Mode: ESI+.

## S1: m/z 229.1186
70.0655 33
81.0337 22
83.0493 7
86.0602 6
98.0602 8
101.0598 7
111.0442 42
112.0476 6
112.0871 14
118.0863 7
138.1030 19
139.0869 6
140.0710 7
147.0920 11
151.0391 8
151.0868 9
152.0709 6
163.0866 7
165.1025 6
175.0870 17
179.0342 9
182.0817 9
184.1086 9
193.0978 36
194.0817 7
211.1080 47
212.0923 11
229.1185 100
Ion formula C10H17N2O4+; adduct and structure open. Likely class: Carboxylic acids and derivatives. Retention time: 0.4 min.
Peak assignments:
70.0655 C4H8N+ (loss of C6H9NO4)
81.0337 C5H5O+ (loss of C5H12N2O3)
83.0493 C5H7O+ (loss of C5H10N2O3)
86.0602 C4H8NO+ (loss of C6H9NO3)
98.0602 C5H8NO+ (loss of C5H9NO3)
101.0598 C5H9O2+ (loss of C5H8N2O2)
111.0442 C6H7O2+ (loss of C4H10N2O2)
118.0863 C5H12NO2+ (loss of C5H5NO2)
139.0869 C7H11N2O+ (loss of C3H6O3)
140.0710 C7H10NO2+ (loss of C3H7NO2)
147.0920 C9H11N2+ (loss of CH6O4)
151.0391 C8H7O3+ (loss of C2H10N2O)
151.0868 C8H11N2O+ (loss of C2H6O3)
152.0709 C8H10NO2+ (loss of C2H7NO2)
163.0866 C9H11N2O+ (loss of CH6O3)
165.1025 C9H13N2O+ (loss of CH2O2 + H2O)
175.0870 C10H11N2O+ (loss of 3 H2O)
182.0817 C9H12NO3+ (loss of CH5NO)
193.0978 C10H13N2O2+ (loss of 2 H2O)
194.0817 C10H12NO3+ (loss of H2O + NH3)
211.1080 C10H15N2O3+ (loss of H2O)
212.0923 C10H14NO4+ (loss of NH3)
229.1185 C10H17N2O4+ precursor

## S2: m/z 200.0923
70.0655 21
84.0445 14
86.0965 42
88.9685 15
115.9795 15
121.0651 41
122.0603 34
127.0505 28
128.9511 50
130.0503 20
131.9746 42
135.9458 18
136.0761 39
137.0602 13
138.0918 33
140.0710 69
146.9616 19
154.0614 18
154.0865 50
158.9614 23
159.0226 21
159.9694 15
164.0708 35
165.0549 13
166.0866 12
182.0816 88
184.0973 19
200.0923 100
Ion formula C9H14NO4+; adduct and structure open. Retention time: 0.5 min.
Peak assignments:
70.0655 C4H8N+ (loss of C5H6O4)
84.0445 C4H6NO+ (loss of C5H8O3)
86.0965 C5H12N+ (loss of C4H2O4)
121.0651 C8H9O+ (loss of CH5NO3)
122.0603 C7H8NO+ (loss of C2H6O3)
130.0503 C5H8NO3+ (loss of C4H6O)
136.0761 C8H10NO+ (loss of CH2O2 + H2O)
137.0602 C8H9O2+ (loss of CH5NO2)
138.0918 C8H12NO+ (loss of CH2O3)
140.0710 C7H10NO2+ (loss of C2H4O2)
154.0865 C8H12NO2+ (loss of CH2O2)
164.0708 C9H10NO2+ (loss of 2 H2O)
165.0549 C9H9O3+ (loss of H2O + NH3)
182.0816 C9H12NO3+ (loss of H2O)
200.0923 C9H14NO4+ precursor

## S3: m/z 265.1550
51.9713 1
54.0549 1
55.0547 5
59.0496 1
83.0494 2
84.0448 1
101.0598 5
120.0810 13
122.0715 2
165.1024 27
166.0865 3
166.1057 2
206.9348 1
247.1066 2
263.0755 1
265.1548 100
Ion formula C14H21N2O3+; adduct and structure open. Retention time: 0.9 min.
Peak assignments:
55.0547 C4H7+
83.0494 C5H7O+ (loss of C9H14N2O2)
101.0598 C5H9O2+ (loss of C9H12N2O)
120.0810 C8H10N+ (loss of C6H11NO3)
165.1024 C9H13N2O+ (loss of C5H8O2)
166.0865 C9H12NO2+ (loss of C5H9NO)
265.1548 C14H21N2O3+ precursor

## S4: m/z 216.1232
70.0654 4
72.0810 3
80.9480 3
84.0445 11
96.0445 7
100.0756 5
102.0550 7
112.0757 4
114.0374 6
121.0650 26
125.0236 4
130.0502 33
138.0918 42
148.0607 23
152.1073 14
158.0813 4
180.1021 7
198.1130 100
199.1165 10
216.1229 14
C10H18NO4+; most likely C10H17NO4 as [M+H]+. No structure assigned. Retention time: 0.7 min.
Peak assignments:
84.0445 C4H6NO+ (loss of C6H12O3)
96.0445 C5H6NO+ (loss of C5H12O3)
100.0756 C5H10NO+ (loss of C5H8O3)
102.0550 C4H8NO2+ (loss of C6H10O2)
112.0757 C6H10NO+ (loss of C4H8O3)
121.0650 C8H9O+ (loss of C2H9NO3)
130.0502 C5H8NO3+ (loss of C5H10O)
138.0918 C8H12NO+ (loss of C2H6O3)
148.0607 C5H10NO4+ (loss of C5H8)
152.1073 C9H14NO+ (loss of CH2O2 + H2O)
158.0813 C7H12NO3+ (loss of C3H6O)
180.1021 C10H14NO2+ (loss of 2 H2O)
198.1130 C10H16NO3+ (loss of H2O)
216.1229 C10H18NO4+ precursor

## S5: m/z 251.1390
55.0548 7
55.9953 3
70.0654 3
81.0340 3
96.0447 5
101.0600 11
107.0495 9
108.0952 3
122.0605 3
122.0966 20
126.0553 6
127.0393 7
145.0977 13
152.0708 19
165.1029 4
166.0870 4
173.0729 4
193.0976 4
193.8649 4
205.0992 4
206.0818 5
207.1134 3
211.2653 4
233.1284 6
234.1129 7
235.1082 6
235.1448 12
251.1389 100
Ion formula C13H19N2O3+; adduct and structure open. Retention time: 0.6 min.
Peak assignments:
55.0548 C4H7+ (loss of C9H12N2O3)
70.0654 C4H8N+ (loss of C9H11NO3)
81.0340 C5H5O+ (loss of C8H14N2O2)
96.0447 C5H6NO+ (loss of C8H13NO2)
101.0600 C5H9O2+ (loss of C8H10N2O)
107.0495 C7H7O+ (loss of C6H12N2O2)
122.0605 C7H8NO+ (loss of C6H11NO2)
122.0966 C8H12N+ (loss of C5H7NO3)
126.0553 C6H8NO2+ (loss of C7H11NO)
127.0393 C6H7O3+ (loss of C7H12N2)
145.0977 C6H13N2O2+ (loss of C7H6O)
152.0708 C8H10NO2+ (loss of C5H9NO)
165.1029 C9H13N2O+ (loss of C4H6O2)
166.0870 C9H12NO2+ (loss of C4H7NO)
193.0976 C10H13N2O2+ (loss of C3H6O)
206.0818 C11H12NO3+ (loss of C2H7N)
207.1134 C11H15N2O2+ (loss of C2H4O)
233.1284 C13H17N2O2+ (loss of H2O)
234.1129 C13H16NO3+ (loss of NH3)
235.1082 C12H15N2O3+ (loss of CH4)
251.1389 C13H19N2O3+ precursor
Chance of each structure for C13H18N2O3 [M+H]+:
Cladosin C (major tautomer), CC(C)=C1NC(=O)C(C(=N)C=CCC(C)O)=C1O (0.12)
NCCCCNC(=O)C(=O)Cc1ccc(O)cc1 (in silico) (0.05)
2-(5-aminopentanoylamino)-2-phenylacetic acid, NCCCCC(=O)NC(C(=O)O)c1ccccc1 (0.03)
not listed (0.80)

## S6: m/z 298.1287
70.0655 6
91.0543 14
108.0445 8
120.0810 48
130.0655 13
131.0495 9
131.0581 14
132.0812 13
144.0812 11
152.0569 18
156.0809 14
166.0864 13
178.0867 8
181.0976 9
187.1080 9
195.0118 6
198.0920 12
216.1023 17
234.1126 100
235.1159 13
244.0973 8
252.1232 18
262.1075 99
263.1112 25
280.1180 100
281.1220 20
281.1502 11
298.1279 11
C14H20NO6+; most likely C14H19NO6 as [M+H]+. No structure assigned. Likely class: Carboxylic acids and derivatives. Retention time: 0.5 min.
Peak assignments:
70.0655 C4H8N+
91.0543 C7H7+
108.0445 C6H6NO+ (loss of C8H14O5)
120.0810 C8H10N+ (loss of C6H10O6)
130.0655 C9H8N+ (loss of C5H12O6)
131.0495 C9H7O+ (loss of C5H13NO5)
132.0812 C9H10N+ (loss of C5H10O6)
144.0812 C10H10N+ (loss of C4H10O6)
156.0809 C11H10N+ (loss of C3H10O6)
166.0864 C9H12NO2+ (loss of C5H8O4)
178.0867 C10H12NO2+ (loss of C4H8O4)
198.0920 C13H12NO+ (loss of CH8O5)
216.1023 C13H14NO2+ (loss of CH6O4)
234.1126 C13H16NO3+ (loss of CH2O2 + H2O)
244.0973 C14H14NO3+ (loss of 3 H2O)
252.1232 C13H18NO4+ (loss of CH2O2)
262.1075 C14H16NO4+ (loss of 2 H2O)
280.1180 C14H18NO5+ (loss of H2O)
298.1279 C14H20NO6+ precursor
Chance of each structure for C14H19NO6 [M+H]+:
O=C(O)C(Cc1ccccc1)NCC1(O)OCC(O)C1O (0.24)
O=C(O)C(Cc1ccccc1)NCC(=O)C(O)C(O)CO (0.19)
not listed (0.57)

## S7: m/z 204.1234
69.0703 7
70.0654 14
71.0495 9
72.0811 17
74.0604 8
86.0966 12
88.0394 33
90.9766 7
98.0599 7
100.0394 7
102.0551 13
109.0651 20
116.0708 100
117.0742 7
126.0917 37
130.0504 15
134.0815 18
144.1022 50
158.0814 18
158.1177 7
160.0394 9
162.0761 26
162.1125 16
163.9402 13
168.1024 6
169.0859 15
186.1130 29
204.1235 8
Ion formula C9H18NO4+; adduct and structure open. Likely class: Carboxylic acids and derivatives. Retention time: 0.7 min.
Peak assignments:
69.0703 C5H9+ (loss of C4H9NO4)
70.0654 C4H8N+ (loss of C5H10O4)
71.0495 C4H7O+ (loss of C5H11NO3)
72.0811 C4H10N+ (loss of C5H8O4)
74.0604 C3H8NO+ (loss of C6H10O3)
86.0966 C5H12N+ (loss of C4H6O4)
88.0394 C3H6NO2+ (loss of C6H12O2)
98.0599 C5H8NO+ (loss of C4H10O3)
100.0394 C4H6NO2+ (loss of C5H12O2)
102.0551 C4H8NO2+ (loss of C5H10O2)
109.0651 C7H9O+ (loss of C2H9NO3)
116.0708 C5H10NO2+ (loss of C4H8O2)
126.0917 C7H12NO+ (loss of C2H6O3)
130.0504 C5H8NO3+ (loss of C4H10O)
134.0815 C5H12NO3+ (loss of C4H6O)
144.1022 C7H14NO2+ (loss of C2H4O2)
158.0814 C7H12NO3+ (loss of C2H6O)
158.1177 C8H16NO2+ (loss of CH2O2)
162.0761 C6H12NO4+ (loss of C3H6)
162.1125 C7H16NO3+ (loss of C2H2O)
168.1024 C9H14NO2+ (loss of 2 H2O)
169.0859 C9H13O3+ (loss of H2O + NH3)
186.1130 C9H16NO3+ (loss of H2O)
204.1235 C9H18NO4+ precursor

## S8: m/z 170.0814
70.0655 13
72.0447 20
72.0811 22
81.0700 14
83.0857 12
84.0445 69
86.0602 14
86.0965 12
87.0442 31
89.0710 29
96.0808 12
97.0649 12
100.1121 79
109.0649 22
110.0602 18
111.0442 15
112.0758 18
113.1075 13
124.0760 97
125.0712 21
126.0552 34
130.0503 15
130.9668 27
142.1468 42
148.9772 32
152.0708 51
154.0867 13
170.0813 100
Ion formula C8H12NO3+; adduct and structure open. Retention time: 0.4 min.
Peak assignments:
70.0655 C4H8N+ (loss of C4H4O3)
72.0447 C3H6NO+ (loss of C5H6O2)
72.0811 C4H10N+ (loss of C4H2O3)
81.0700 C6H9+ (loss of C2H3NO3)
83.0857 C6H11+ (loss of C2HNO3)
84.0445 C4H6NO+ (loss of C4H6O2)
86.0602 C4H8NO+ (loss of C4H4O2)
86.0965 C5H12N+ (loss of C3O3)
87.0442 C4H7O2+ (loss of C4H5NO)
96.0808 C6H10N+ (loss of C2H2O3)
97.0649 C6H9O+ (loss of C2H3NO2)
109.0649 C7H9O+ (loss of CH3NO2)
110.0602 C6H8NO+ (loss of C2H4O2)
111.0442 C6H7O2+ (loss of C2H5NO)
112.0758 C6H10NO+ (loss of C2H2O2)
124.0760 C7H10NO+ (loss of CH2O2)
126.0552 C6H8NO2+ (loss of C2H4O)
130.0503 C5H8NO3+ (loss of C3H4)
152.0708 C8H10NO2+ (loss of H2O)
170.0813 C8H12NO3+ precursor

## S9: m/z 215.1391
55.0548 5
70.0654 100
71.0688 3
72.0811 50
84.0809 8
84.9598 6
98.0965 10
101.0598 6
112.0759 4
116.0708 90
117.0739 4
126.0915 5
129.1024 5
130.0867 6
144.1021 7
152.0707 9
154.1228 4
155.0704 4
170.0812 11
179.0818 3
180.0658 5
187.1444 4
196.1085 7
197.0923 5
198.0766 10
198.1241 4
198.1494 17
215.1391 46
C10H19N2O3+; most likely C10H18N2O3 as [M+H]+. No structure assigned. Retention time: 0.4 min.
Peak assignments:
55.0548 C4H7+ (loss of C6H12N2O3)
70.0654 C4H8N+ (loss of C6H11NO3)
72.0811 C4H10N+ (loss of C6H9NO3)
84.0809 C5H10N+ (loss of C5H9NO3)
98.0965 C6H12N+ (loss of C4H7NO3)
101.0598 C5H9O2+ (loss of C5H10N2O)
116.0708 C5H10NO2+ (loss of C5H9NO)
126.0915 C7H12NO+ (loss of C3H7NO2)
129.1024 C6H13N2O+ (loss of C4H6O2)
130.0867 C6H12NO2+ (loss of C4H7NO)
144.1021 C7H14NO2+ (loss of C3H5NO)
152.0707 C8H10NO2+ (loss of C2H9NO)
155.0704 C8H11O3+ (loss of C2H8N2)
170.0812 C8H12NO3+ (loss of C2H7N)
215.1391 C10H19N2O3+ precursor

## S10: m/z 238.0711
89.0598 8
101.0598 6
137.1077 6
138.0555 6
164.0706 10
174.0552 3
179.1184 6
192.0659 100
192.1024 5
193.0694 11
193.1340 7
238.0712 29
C11H12NO5+; most likely C11H11NO5 as [M+H]+. No structure assigned. Retention time: 0.7 min.
Peak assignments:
101.0598 C5H9O2+ (loss of C6H3NO3)
138.0555 C7H8NO2+ (loss of C4H4O3)
164.0706 C9H10NO2+ (loss of C2H2O3)
192.0659 C10H10NO3+ (loss of CH2O2)
238.0712 C11H12NO5+ precursor

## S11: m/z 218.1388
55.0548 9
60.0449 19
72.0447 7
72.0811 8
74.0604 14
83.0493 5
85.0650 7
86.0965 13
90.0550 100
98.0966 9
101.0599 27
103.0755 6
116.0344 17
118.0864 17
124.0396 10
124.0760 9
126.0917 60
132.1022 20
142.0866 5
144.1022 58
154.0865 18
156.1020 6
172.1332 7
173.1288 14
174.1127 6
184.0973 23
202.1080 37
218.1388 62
Ion formula C10H20NO4+; adduct and structure open. Likely class: Carboxylic acids and derivatives. Retention time: 0.5 min.
Peak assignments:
55.0548 C4H7+ (loss of C6H13NO4)
60.0449 C2H6NO+ (loss of C8H14O3)
72.0447 C3H6NO+ (loss of C7H14O3)
72.0811 C4H10N+ (loss of C6H10O4)
74.0604 C3H8NO+ (loss of C7H12O3)
83.0493 C5H7O+ (loss of C5H13NO3)
85.0650 C5H9O+ (loss of C5H11NO3)
86.0965 C5H12N+ (loss of C5H8O4)
90.0550 C3H8NO2+ (loss of C7H12O2)
98.0966 C6H12N+ (loss of C4H8O4)
101.0599 C5H9O2+ (loss of C5H11NO2)
103.0755 C5H11O2+ (loss of C5H9NO2)
116.0344 C4H6NO3+ (loss of C6H14O)
118.0864 C5H12NO2+ (loss of C5H8O2)
124.0760 C7H10NO+ (loss of C3H10O3)
126.0917 C7H12NO+ (loss of C3H8O3)
132.1022 C6H14NO2+ (loss of C4H6O2)
142.0866 C7H12NO2+ (loss of C3H8O2)
144.1022 C7H14NO2+ (loss of C3H6O2)
154.0865 C8H12NO2+ (loss of C2H8O2)
156.1020 C8H14NO2+ (loss of C2H6O2)
172.1332 C9H18NO2+ (loss of CH2O2)
174.1127 C8H16NO3+ (loss of C2H4O)
184.0973 C9H14NO3+ (loss of CH6O)
202.1080 C9H16NO4+ (loss of CH4)
218.1388 C10H20NO4+ precursor

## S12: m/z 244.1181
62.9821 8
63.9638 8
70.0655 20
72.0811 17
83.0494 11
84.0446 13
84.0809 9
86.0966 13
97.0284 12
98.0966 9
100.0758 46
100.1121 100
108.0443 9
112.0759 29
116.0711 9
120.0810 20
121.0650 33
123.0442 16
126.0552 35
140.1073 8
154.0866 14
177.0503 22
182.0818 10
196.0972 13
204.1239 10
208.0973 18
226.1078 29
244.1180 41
Ion formula C11H18NO5+; adduct and structure open. Retention time: 0.8 min.
Peak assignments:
70.0655 C4H8N+ (loss of C7H10O5)
72.0811 C4H10N+ (loss of C7H8O5)
83.0494 C5H7O+ (loss of C6H11NO4)
84.0446 C4H6NO+ (loss of C7H12O4)
84.0809 C5H10N+ (loss of C6H8O5)
86.0966 C5H12N+ (loss of C6H6O5)
97.0284 C5H5O2+ (loss of C6H13NO3)
98.0966 C6H12N+ (loss of C5H6O5)
100.0758 C5H10NO+ (loss of C6H8O4)
100.1121 C6H14N+ (loss of C5H4O5)
108.0443 C6H6NO+ (loss of C5H12O4)
112.0759 C6H10NO+ (loss of C5H8O4)
116.0711 C5H10NO2+ (loss of C6H8O3)
120.0810 C8H10N+ (loss of C3H8O5)
121.0650 C8H9O+ (loss of C3H9NO4)
123.0442 C7H7O2+ (loss of C4H11NO3)
126.0552 C6H8NO2+ (loss of C5H10O3)
140.1073 C8H14NO+ (loss of C3H4O4)
154.0866 C8H12NO2+ (loss of C3H6O3)
182.0818 C9H12NO3+ (loss of C2H6O2)
196.0972 C10H14NO3+ (loss of CH4O2)
208.0973 C11H14NO3+ (loss of 2 H2O)
226.1078 C11H16NO4+ (loss of H2O)
244.1180 C11H18NO5+ precursor

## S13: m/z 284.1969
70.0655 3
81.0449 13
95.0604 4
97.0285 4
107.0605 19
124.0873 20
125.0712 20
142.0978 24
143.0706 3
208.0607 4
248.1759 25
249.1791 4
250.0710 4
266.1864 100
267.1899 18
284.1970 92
C14H26N3O3+; most likely C14H25N3O3 as [M+H]+. No structure assigned. Retention time: 0.7 min.
Peak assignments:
81.0449 C4H5N2+
97.0285 C5H5O2+ (loss of C9H21N3O)
107.0605 C6H7N2+ (loss of C8H19NO3)
124.0873 C6H10N3+ (loss of C8H16O3)
125.0712 C6H9N2O+ (loss of C8H17NO2)
142.0978 C6H12N3O+ (loss of C8H14O2)
248.1759 C14H22N3O+ (loss of 2 H2O)
266.1864 C14H24N3O2+ (loss of H2O)
284.1970 C14H26N3O3+ precursor
Chance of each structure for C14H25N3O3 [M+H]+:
CCCCCC(O)CC(=O)NC(CO)Cc1cnc[nH]1 (in silico) (0.06)
O=C(CCCCCCCO)NC(CO)Cc1cnc[nH]1 (in silico) (0.03)
CCC(O)CCCCC(=O)NC(CO)Cc1cnc[nH]1 (in silico) (0.03)
not listed (0.88)

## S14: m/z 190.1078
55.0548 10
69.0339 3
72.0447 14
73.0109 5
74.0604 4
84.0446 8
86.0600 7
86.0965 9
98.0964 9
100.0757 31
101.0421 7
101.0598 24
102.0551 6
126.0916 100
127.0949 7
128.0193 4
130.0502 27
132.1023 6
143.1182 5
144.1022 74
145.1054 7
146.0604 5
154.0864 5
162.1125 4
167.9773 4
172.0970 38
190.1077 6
Ion formula C8H16NO4+; adduct and structure open. Likely class: Carboxylic acids and derivatives. Retention time: 0.6 min.
Peak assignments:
55.0548 C4H7+ (loss of C4H9NO4)
72.0447 C3H6NO+ (loss of C5H10O3)
84.0446 C4H6NO+ (loss of C4H10O3)
86.0600 C4H8NO+ (loss of C4H8O3)
86.0965 C5H12N+ (loss of C3H4O4)
98.0964 C6H12N+ (loss of C2H4O4)
100.0757 C5H10NO+ (loss of C3H6O3)
101.0598 C5H9O2+ (loss of C3H7NO2)
102.0551 C4H8NO2+ (loss of C4H8O2)
126.0916 C7H12NO+ (loss of CH2O2 + H2O)
130.0502 C5H8NO3+ (loss of C3H8O)
132.1023 C6H14NO2+ (loss of C2H2O2)
144.1022 C7H14NO2+ (loss of CH2O2)
154.0864 C8H12NO2+ (loss of 2 H2O)
172.0970 C8H14NO3+ (loss of H2O)
190.1077 C8H16NO4+ precursor

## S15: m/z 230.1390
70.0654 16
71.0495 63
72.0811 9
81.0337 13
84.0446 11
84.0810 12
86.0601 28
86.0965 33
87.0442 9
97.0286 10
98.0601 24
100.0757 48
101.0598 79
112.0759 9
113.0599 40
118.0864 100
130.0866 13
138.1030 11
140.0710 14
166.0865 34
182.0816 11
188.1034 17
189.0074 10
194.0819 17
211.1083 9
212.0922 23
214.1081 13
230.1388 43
C11H20NO4+; most likely C11H19NO4 as [M+H]+. No structure assigned. Likely class: Carboxylic acids and derivatives. Retention time: 0.4 min.
Peak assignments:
70.0654 C4H8N+ (loss of C7H12O4)
71.0495 C4H7O+ (loss of C7H13NO3)
72.0811 C4H10N+ (loss of C7H10O4)
81.0337 C5H5O+ (loss of C6H15NO3)
84.0446 C4H6NO+ (loss of C7H14O3)
84.0810 C5H10N+ (loss of C6H10O4)
86.0601 C4H8NO+ (loss of C7H12O3)
86.0965 C5H12N+ (loss of C6H8O4)
87.0442 C4H7O2+ (loss of C7H13NO2)
97.0286 C5H5O2+ (loss of C6H15NO2)
98.0601 C5H8NO+ (loss of C6H12O3)
100.0757 C5H10NO+ (loss of C6H10O3)
101.0598 C5H9O2+ (loss of C6H11NO2)
112.0759 C6H10NO+ (loss of C5H10O3)
113.0599 C6H9O2+ (loss of C5H11NO2)
118.0864 C5H12NO2+ (loss of C6H8O2)
130.0866 C6H12NO2+ (loss of C5H8O2)
140.0710 C7H10NO2+ (loss of C4H10O2)
166.0865 C9H12NO2+ (loss of C2H8O2)
182.0816 C9H12NO3+ (loss of C2H8O)
214.1081 C10H16NO4+ (loss of CH4)
230.1388 C11H20NO4+ precursor
Chance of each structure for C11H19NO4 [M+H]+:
3-methyl-2-(5-oxohexanoylamino)butanoic acid, CC(=O)CCCC(=O)NC(C(=O)O)C(C)C (0.16)
CCCC(=O)CC(=O)NC(C(=O)O)C(C)C (in silico) (0.11)
not listed (0.73)

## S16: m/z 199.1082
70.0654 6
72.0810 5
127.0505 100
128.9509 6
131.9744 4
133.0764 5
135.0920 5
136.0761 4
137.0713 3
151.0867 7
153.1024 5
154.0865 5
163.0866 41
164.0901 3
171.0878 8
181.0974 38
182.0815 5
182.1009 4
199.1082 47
C9H15N2O3+; most likely C9H14N2O3 as [M+H]+. No structure assigned. Retention time: 0.4 min.
Peak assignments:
70.0654 C4H8N+ (loss of C5H7NO3)
72.0810 C4H10N+ (loss of C5H5NO3)
127.0505 C5H7N2O2+ (loss of C4H8O)
133.0764 C8H9N2+ (loss of CH6O3)
135.0920 C8H11N2+ (loss of CH2O2 + H2O)
151.0867 C8H11N2O+ (loss of CH4O2)
153.1024 C8H13N2O+ (loss of CH2O2)
154.0865 C8H12NO2+ (loss of CH3NO)
163.0866 C9H11N2O+ (loss of 2 H2O)
181.0974 C9H13N2O2+ (loss of H2O)
182.0815 C9H12NO3+ (loss of NH3)
199.1082 C9H15N2O3+ precursor

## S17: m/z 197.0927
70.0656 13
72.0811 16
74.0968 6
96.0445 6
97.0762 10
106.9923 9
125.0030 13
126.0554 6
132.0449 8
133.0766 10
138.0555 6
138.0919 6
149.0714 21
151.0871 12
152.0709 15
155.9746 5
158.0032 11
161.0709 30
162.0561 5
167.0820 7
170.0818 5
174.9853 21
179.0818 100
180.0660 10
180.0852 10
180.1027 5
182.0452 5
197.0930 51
No annotation. Retention time: 0.8 min.

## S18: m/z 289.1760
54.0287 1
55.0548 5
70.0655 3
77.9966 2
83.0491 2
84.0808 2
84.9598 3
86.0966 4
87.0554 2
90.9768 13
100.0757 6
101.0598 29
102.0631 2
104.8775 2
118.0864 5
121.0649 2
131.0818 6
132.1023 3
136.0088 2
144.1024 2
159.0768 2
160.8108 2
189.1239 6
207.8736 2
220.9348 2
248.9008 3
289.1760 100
Ion formula C13H25N2O5+; adduct and structure open. Retention time: 0.8 min.
Peak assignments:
55.0548 C4H7+
70.0655 C4H8N+
77.9966 C4NO+
83.0491 C5H7O+
84.0808 C5H10N+
86.0966 C5H12N+
87.0554 C3H7N2O+
100.0757 C5H10NO+ (loss of C8H15NO4)
101.0598 C5H9O2+ (loss of C8H16N2O3)
118.0864 C5H12NO2+ (loss of C8H13NO3)
121.0649 C8H9O+ (loss of C5H16N2O4)
131.0818 C5H11N2O2+ (loss of C8H14O3)
132.1023 C6H14NO2+ (loss of C7H11NO3)
144.1024 C7H14NO2+ (loss of C6H11NO3)
159.0768 C6H11N2O3+ (loss of C7H14O2)
189.1239 C8H17N2O3+ (loss of C5H8O2)
289.1760 C13H25N2O5+ precursor

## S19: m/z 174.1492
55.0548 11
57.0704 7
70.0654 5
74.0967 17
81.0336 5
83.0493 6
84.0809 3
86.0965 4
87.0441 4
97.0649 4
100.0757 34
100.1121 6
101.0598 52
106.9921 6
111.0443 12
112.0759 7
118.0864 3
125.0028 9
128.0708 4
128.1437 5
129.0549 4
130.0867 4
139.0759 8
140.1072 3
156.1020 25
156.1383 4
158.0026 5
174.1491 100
C9H20NO2+; most likely C9H19NO2 as [M+H]+. No structure assigned. Retention time: 0.5 min.
Peak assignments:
55.0548 C4H7+ (loss of C5H13NO2)
57.0704 C4H9+ (loss of C5H11NO2)
70.0654 C4H8N+ (loss of C5H12O2)
74.0967 C4H12N+ (loss of C5H8O2)
81.0336 C5H5O+ (loss of C4H15NO)
83.0493 C5H7O+ (loss of C4H13NO)
84.0809 C5H10N+ (loss of C4H10O2)
86.0965 C5H12N+ (loss of C4H8O2)
87.0441 C4H7O2+ (loss of C5H13N)
97.0649 C6H9O+ (loss of C3H11NO)
100.0757 C5H10NO+ (loss of C4H10O)
100.1121 C6H14N+ (loss of C3H6O2)
101.0598 C5H9O2+ (loss of C4H11N)
112.0759 C6H10NO+ (loss of C3H10O)
118.0864 C5H12NO2+ (loss of C4H8)
128.1437 C8H18N+ (loss of CH2O2)
130.0867 C6H12NO2+ (loss of C3H8)
140.1072 C8H14NO+ (loss of CH6O)
156.1383 C9H18NO+ (loss of H2O)
174.1491 C9H20NO2+ precursor

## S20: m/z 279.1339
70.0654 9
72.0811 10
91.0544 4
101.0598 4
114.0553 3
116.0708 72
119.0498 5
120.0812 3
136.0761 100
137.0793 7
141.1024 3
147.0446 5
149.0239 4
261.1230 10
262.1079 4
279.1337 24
Putatively tyrosyl-proline (C14H18N2O4, [M+H]+): NC(Cc1ccc(O)cc1)C(=O)N1CCCC1C(=O)O Stereochemistry is not determined. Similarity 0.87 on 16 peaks. Retention time: 0.6 min.
Peak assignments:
70.0654 C4H8N+ pyrrolinium (proline/pyrrolidine immonium)
72.0811 C4H10N+
91.0544 C7H7+ benzyl/tropylium
114.0553 C5H8NO2+ (loss of C9H11NO2)
116.0708 C5H10NO2+ (loss of C9H9NO2)
119.0498 C8H7O+ (loss of C6H12N2O3)
120.0812 C8H10N+ phenylalanine immonium
136.0761 C8H10NO+ tyrosine immonium
147.0446 C9H7O2+ (loss of C5H12N2O2)
149.0239 C8H5O3+ (loss of C6H14N2O)
262.1079 C14H16NO4+ (loss of NH3)
279.1337 C14H19N2O4+ precursor

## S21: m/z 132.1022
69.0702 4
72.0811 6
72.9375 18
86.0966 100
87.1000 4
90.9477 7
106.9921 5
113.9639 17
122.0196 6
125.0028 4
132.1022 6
C6H14NO2+; most likely C6H13NO2 as [M+H]+. No structure assigned. Likely class: Carboxylic acids and derivatives. Retention time: 0.8 min.
Peak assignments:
69.0702 C5H9+ (loss of CH5NO2)
72.0811 C4H10N+ (loss of C2H4O2)
86.0966 C5H12N+ (loss of CH2O2)
132.1022 C6H14NO2+ precursor
Chance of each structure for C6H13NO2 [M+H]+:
Leucine, CC(C)CC(N)C(=O)O (0.29)
Isoleucine, CCC(C)C(N)C(=O)O (0.12)
Norleucine, CCCCC(N)C(=O)O (0.05)
not listed (0.54)

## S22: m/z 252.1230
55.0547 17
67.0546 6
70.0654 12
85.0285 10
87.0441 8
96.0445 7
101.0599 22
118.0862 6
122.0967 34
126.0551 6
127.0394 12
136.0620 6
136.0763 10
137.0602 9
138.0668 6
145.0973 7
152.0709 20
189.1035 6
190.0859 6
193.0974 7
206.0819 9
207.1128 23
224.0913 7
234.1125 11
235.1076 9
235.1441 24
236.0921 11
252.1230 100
Ion formula C13H18NO4+; adduct and structure open. Retention time: 0.6 min.
Peak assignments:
55.0547 C4H7+ (loss of C9H11NO4)
67.0546 C5H7+ (loss of C8H11NO4)
70.0654 C4H8N+ (loss of C9H10O4)
85.0285 C4H5O2+ (loss of C9H13NO2)
87.0441 C4H7O2+ (loss of C9H11NO2)
96.0445 C5H6NO+ (loss of C8H12O3)
101.0599 C5H9O2+ (loss of C8H9NO2)
118.0862 C5H12NO2+ (loss of C8H6O2)
122.0967 C8H12N+ (loss of C5H6O4)
126.0551 C6H8NO2+ (loss of C7H10O2)
127.0394 C6H7O3+ (loss of C7H11NO)
136.0763 C8H10NO+ (loss of C5H8O3)
137.0602 C8H9O2+ (loss of C5H9NO2)
138.0668 C8H10O2+•
152.0709 C8H10NO2+ (loss of C5H8O2)
190.0859 C11H12NO2+ (loss of C2H6O2)
206.0819 C11H12NO3+ (loss of C2H6O)
224.0913 C11H14NO4+ (loss of C2H4)
234.1125 C13H16NO3+ (loss of H2O)
236.0921 C12H14NO4+ (loss of CH4)
252.1230 C13H18NO4+ precursor

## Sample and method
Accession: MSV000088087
